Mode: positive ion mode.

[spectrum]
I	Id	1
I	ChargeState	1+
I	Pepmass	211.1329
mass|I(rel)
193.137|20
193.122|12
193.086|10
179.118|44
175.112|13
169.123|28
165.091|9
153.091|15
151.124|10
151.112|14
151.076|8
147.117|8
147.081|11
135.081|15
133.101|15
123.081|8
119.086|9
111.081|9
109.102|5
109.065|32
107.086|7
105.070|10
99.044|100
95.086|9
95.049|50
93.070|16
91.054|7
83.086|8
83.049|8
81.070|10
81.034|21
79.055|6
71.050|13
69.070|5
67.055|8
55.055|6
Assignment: Composition C12H19O3+; not identified further. (p = 1.00). It comes off at 1.6 min.
Peaks: 193.122 C12H17O2+ (H2O lost); 175.112 C12H15O+ (2 H2O lost); 169.123 C10H17O2+ (C2H2O lost); 165.091 C10H13O2+ (C2H6O lost); 153.091 C9H13O2+ (C3H6O lost); 151.112 C10H15O+ (C2H4O2 lost); 151.076 C9H11O2+ (C3H8O lost); 147.117 C11H15+ (CH2O2 + H2O lost); 147.081 C10H11O+ (C2H8O2 lost); 135.081 C9H11O+ (C3H8O2 lost); 133.101 C10H13+ (C2H6O3 lost); 123.081 C8H11O+ (C4H8O2 lost); 119.086 C9H11+ (C3H8O3 lost); 111.081 C7H11O+; 109.102 C8H13+; 109.065 C7H9O+; 107.086 C8H11+; 105.070 C8H9+; 99.044 C5H7O2+; 95.086 C7H11+; 95.049 C6H7O+; 93.070 C7H9+; 91.054 C7H7+; 83.086 C6H11+; 83.049 C5H7O+; 81.070 C6H9+; 81.034 C5H5O+; 79.055 C6H7+; 71.050 C4H7O+; 69.070 C5H9+; 67.055 C5H7+; 55.055 C4H7+

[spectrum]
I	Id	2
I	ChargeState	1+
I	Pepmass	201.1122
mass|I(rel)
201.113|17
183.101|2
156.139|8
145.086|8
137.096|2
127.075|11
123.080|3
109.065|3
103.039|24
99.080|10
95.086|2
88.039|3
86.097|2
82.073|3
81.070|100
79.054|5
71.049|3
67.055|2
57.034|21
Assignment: Composition C10H17O4+; not identified further. (p = 1.00). It comes off at 1.6 min.
Peaks: 201.113 precursor; 145.086 C7H13O3+ (C3H4O lost); 127.075 C7H11O2+ (C3H6O2 lost); 103.039 C4H7O3+ (C6H10O lost); 99.080 C6H11O+; 81.070 C6H9+; 79.054 C6H7+; 57.034 C3H5O+

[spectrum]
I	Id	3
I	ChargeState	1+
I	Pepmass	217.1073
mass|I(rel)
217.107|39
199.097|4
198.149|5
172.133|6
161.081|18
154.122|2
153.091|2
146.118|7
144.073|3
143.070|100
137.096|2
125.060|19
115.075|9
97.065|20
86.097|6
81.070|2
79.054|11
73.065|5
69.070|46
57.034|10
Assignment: Tentative composition C10H17O5+. (p = 0.59). It comes off at 1.6 min.
Peaks: 217.107 precursor; 161.081 C7H13O4+ (C3H4O lost); 143.070 C7H11O3+ (C3H6O2 lost); 125.060 C7H9O2+ (C3H8O3 lost); 115.075 C6H11O2+; 97.065 C6H9O+; 79.054 C6H7+; 73.065 C4H9O+; 69.070 C5H9+; 57.034 C3H5O+

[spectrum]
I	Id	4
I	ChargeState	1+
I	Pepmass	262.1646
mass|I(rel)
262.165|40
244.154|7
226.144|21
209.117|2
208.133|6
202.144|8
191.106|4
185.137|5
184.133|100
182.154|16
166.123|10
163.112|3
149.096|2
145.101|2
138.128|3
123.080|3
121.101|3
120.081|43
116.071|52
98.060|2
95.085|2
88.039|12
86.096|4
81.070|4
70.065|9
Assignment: Likely formula C12H23NO5 ([M+H]+, ion C12H24NO5+). (p = 0.99). It comes off at 1.7 min.
Peaks: 262.165 precursor; 244.154 C12H22NO4+ (H2O lost); 226.144 C12H20NO3+ (2 H2O lost); 208.133 C12H18NO2+ (3 H2O lost); 202.144 C10H20NO3+ (C2H4O2 lost); 184.133 C10H18NO2+ (C2H6O3 lost); 182.154 C11H20NO+ (CH4O4 lost); 166.123 C10H16NO+ (C2H8O4 lost); 120.081 C8H10N+; 116.071 C5H10NO2+; 88.039 C3H6NO2+; 86.096 C5H12N+; 70.065 C4H8N+

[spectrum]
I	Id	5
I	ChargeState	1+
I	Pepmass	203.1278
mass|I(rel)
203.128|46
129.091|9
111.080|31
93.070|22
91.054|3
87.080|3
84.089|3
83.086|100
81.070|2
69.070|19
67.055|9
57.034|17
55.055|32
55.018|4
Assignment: Composition C10H19O4+; not identified further. (p = 1.00). It comes off at 1.7 min.
Peaks: 203.128 precursor; 129.091 C7H13O2+ (C3H6O2 lost); 111.080 C7H11O+ (C3H8O3 lost); 93.070 C7H9+; 83.086 C6H11+; 69.070 C5H9+; 67.055 C5H7+; 57.034 C3H5O+; 55.055 C4H7+; 55.018 C3H3O+
Structure candidates, most likely first: O=C(CCCCCCO)OCC(O)CO as [M+H-H2O]+ (in silico) 11%; 2,3-dihydroxypropyl hept-4-enoate, CCC=CCCC(=O)OCC(O)CO as [M+H]+ 4%; not listed 85%

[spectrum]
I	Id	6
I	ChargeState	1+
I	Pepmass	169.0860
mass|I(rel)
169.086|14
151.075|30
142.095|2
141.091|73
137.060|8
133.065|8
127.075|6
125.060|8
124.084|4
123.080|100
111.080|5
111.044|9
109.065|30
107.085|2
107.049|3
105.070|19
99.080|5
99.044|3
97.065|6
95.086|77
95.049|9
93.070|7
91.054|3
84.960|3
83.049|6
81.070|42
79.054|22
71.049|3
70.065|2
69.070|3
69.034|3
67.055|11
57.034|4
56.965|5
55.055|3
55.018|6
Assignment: Composition C9H13O3+; not identified further. (p = 1.00). It comes off at 1.7 min.
Peaks: 169.086 precursor; 151.075 C9H11O2+ (H2O lost); 141.091 C8H13O2+ (CO lost); 137.060 C8H9O2+ (CH4O lost); 133.065 C9H9O+ (2 H2O lost); 127.075 C7H11O2+ (C2H2O lost); 125.060 C7H9O2+ (C2H4O lost); 123.080 C8H11O+ (CH2O2 lost); 111.080 C7H11O+ (C2H2O2 lost); 111.044 C6H7O2+ (C3H6O lost); 109.065 C7H9O+ (C2H4O2 lost); 105.070 C8H9+ (CH2O2 + H2O lost); 99.080 C6H11O+ (C3H2O2 lost); 97.065 C6H9O+ (C3H4O2 lost); 95.086 C7H11+ (C2H2O3 lost); 95.049 C6H7O+ (C3H6O2 lost); 93.070 C7H9+ (C2H4O3 lost); 83.049 C5H7O+ (C4H6O2 lost); 81.070 C6H9+ (C3H4O3 lost); 79.054 C6H7+ (C3H6O3 lost); 67.055 C5H7+; 55.018 C3H3O+

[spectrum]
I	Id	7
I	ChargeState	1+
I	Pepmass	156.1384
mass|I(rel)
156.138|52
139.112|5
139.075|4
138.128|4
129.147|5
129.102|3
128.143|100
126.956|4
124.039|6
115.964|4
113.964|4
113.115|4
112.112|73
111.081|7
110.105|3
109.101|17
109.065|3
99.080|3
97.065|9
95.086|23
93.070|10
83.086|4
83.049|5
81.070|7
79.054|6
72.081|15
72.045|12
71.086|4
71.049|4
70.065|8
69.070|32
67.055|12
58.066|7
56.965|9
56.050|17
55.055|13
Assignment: Composition C9H18NO+; not identified further. (p = 0.98). It comes off at 1.7 min.
Peaks: 156.138 precursor; 139.112 C9H15O+ (NH3 lost); 138.128 C9H16N+ (H2O lost); 128.143 C8H18N+ (CO lost); 112.112 C7H14N+ (C2H4O lost); 111.081 C7H11O+ (C2H7N lost); 109.101 C8H13+ (CH5NO lost); 97.065 C6H9O+ (C3H9N lost); 95.086 C7H11+ (C2H7NO lost); 93.070 C7H9+ (C2H9NO lost); 83.049 C5H7O+ (C4H11N lost); 81.070 C6H9+ (C3H9NO lost); 79.054 C6H7+ (C3H11NO lost); 72.081 C4H10N+ (C5H8O lost); 72.045 C3H6NO+ (C6H12 lost); 71.086 C5H11+ (C4H7NO lost); 70.065 C4H8N+ (C5H10O lost); 69.070 C5H9+ (C4H9NO lost); 67.055 C5H7+ (C4H11NO lost); 58.066 C3H8N+ (C6H10O lost); 56.050 C3H6N+; 55.055 C4H7+

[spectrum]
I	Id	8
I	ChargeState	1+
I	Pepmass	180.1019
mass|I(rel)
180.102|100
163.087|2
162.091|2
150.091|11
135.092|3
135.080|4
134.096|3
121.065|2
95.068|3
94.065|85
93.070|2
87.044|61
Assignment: Composition C10H14NO2+; not identified further. (p = 1.00). It comes off at 1.7 min.
Peaks: 180.102 precursor; 150.091 C9H12NO+ (CH2O lost); 135.080 C9H11O+ (CH3NO lost); 94.065 C6H8N+ (C4H6O2 lost); 87.044 C4H7O2+ (C6H7N lost)

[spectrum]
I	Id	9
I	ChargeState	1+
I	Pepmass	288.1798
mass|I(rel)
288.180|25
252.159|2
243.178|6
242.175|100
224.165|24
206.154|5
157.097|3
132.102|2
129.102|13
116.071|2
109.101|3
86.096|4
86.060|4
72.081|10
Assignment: Likely formula C14H25NO5 ([M+H]+, ion C14H26NO5+). (p = 0.96). It comes off at 1.7 min.
Peaks: 288.180 precursor; 242.175 C13H24NO3+ (CH2O2 lost); 224.165 C13H22NO2+ (CH2O2 + H2O lost); 206.154 C13H20NO+ (CH6O4 lost); 86.096 C5H12N+; 86.060 C4H8NO+; 72.081 C4H10N+

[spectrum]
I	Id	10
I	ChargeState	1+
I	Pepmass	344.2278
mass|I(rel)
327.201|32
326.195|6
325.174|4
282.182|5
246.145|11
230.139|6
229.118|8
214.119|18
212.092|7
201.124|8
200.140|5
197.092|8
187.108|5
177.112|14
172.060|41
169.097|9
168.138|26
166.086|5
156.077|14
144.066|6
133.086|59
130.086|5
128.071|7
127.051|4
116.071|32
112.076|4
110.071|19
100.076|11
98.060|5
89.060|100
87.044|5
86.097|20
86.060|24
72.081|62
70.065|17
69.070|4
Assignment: Composition C14H34NO8+; not identified further. Likely class: Organooxygen compounds. (p = 1.00). It comes off at 1.7 min.
Peaks: 327.201 C14H31O8+ (NH3 lost); 230.139 C11H20NO4+; 177.112 C8H17O4+; 172.060 C7H10NO4+; 168.138 C10H18NO+; 166.086 C9H12NO2+; 133.086 C6H13O3+; 89.060 C4H9O2+; 87.044 C4H7O2+; 69.070 C5H9+

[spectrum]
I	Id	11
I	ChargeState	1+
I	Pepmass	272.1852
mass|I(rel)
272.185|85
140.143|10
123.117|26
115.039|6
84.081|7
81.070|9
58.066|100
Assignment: Likely formula C14H25NO4 ([M+H]+, ion C14H26NO4+). Likely class: Fatty Acyls. (p = 0.98). It comes off at 1.7 min.
Peaks: 272.185 precursor; 140.143 C9H18N+; 123.117 C9H15+; 115.039 C5H7O3+; 84.081 C5H10N+; 81.070 C6H9+; 58.066 C3H8N+
Structure candidates for C14H25NO4 [M+H]+, most likely first: COC(=O)CCC(=O)OC1CC(C)(C)NC(C)(C)C1 25%; CC1(C)CC(OC(=O)CCCC(=O)O)CC(C)(C)N1 23%; CC(CC(=O)OC1CC(C)(C)NC(C)(C)C1)C(=O)O 4%; not listed 48%

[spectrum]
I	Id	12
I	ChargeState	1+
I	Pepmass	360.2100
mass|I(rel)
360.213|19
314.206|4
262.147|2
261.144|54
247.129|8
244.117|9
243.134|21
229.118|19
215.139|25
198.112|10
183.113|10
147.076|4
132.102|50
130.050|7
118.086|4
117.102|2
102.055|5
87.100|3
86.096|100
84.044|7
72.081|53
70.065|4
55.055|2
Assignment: Likely formula C16H29N3O6 ([M+H]+, ion C16H30N3O6+). Likely class: Carboxylic acids and derivatives. (p = 0.97). It comes off at 1.7 min.
Peaks: 360.213 precursor; 261.144 C11H21N2O5+ (C5H9NO lost); 247.129 C10H19N2O5+; 244.117 C11H18NO5+; 243.134 C11H19N2O4+; 229.118 C10H17N2O4+; 215.139 C10H19N2O3+; 198.112 C10H16NO3+; 183.113 C9H15N2O2+; 147.076 C5H11N2O3+; 132.102 C6H14NO2+; 130.050 C5H8NO3+; 118.086 C5H12NO2+; 102.055 C4H8NO2+; 86.096 C5H12N+; 84.044 C4H6NO+; 72.081 C4H10N+; 70.065 C4H8N+

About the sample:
Source given for the study: environmental samples
Acquired on: Q Exactive
Preparation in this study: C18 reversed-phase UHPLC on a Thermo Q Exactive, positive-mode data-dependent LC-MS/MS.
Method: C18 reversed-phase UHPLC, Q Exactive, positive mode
Title: EMP 500 Metabolomics
